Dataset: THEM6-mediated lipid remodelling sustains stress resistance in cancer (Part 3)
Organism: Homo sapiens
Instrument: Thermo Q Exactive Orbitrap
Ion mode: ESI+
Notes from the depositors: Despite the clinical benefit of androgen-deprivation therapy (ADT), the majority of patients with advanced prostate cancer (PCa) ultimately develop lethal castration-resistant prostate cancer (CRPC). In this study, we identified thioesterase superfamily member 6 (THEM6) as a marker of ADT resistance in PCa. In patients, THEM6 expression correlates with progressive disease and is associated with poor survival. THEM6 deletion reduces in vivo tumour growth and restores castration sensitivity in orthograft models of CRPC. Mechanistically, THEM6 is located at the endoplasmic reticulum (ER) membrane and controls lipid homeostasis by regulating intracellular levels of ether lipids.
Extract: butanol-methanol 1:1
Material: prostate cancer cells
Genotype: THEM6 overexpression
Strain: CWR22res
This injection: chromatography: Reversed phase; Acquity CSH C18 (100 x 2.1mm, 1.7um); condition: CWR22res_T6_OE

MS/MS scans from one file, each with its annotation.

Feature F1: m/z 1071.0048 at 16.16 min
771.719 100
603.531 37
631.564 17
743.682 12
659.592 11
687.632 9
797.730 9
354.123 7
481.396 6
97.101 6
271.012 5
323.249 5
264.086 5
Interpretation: Best ion formula, uncertain: C69H132NO6+.
Peaks:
97.101 = C7H13+
603.531 = C39H71O4+
631.564 = C41H75O4+
771.719 = C51H95O4+

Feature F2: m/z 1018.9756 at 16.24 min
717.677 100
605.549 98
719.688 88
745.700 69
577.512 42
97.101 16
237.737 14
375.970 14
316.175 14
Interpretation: Level 3: TG 62:1 | C65H124O6 | [M+NH4]+. Only the total of carbons and double bonds is known.
Peaks:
97.101 = C7H13+
316.175 = C15H26NO6+
605.549 = C39H73O4+
719.688 = C47H91O4+

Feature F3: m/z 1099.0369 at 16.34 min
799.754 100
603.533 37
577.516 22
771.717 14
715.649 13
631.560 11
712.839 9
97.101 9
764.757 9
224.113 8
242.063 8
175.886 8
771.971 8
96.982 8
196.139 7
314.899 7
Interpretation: Best ion formula, uncertain: C71H136NO6+.
Peaks:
97.101 = C7H13+
224.113 = C8H18NO6+
771.717 = C51H95O4+
799.754 = C53H99O4+

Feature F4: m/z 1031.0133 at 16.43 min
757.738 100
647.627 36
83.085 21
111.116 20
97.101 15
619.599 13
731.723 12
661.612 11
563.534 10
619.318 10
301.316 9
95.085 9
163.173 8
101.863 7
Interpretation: Level 4: C67H128O5 | [M+NH4]+.
Peaks:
83.085 = C6H11+
95.085 = C7H11+
97.101 = C7H13+
111.116 = C8H15+
619.599 = C41H79O3+
661.612 = C43H81O4+
731.723 = C49H95O3+
757.738 = C51H97O3+

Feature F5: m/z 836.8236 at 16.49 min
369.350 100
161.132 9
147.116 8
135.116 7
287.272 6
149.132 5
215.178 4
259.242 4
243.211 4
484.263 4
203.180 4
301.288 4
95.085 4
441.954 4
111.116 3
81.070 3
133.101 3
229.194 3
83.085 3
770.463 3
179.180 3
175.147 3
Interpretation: Formula C57H102O2 ([M+NH4]+), rings plus double bonds: 7. No structure assigned.
Peaks:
135.116 = C10H15+
147.116 = C11H15+
149.132 = C11H17+
161.132 = C12H17+
215.178 = C16H23+
243.211 = C18H27+
259.242 = C19H31+
287.272 = C21H35+
369.350 = C27H45+
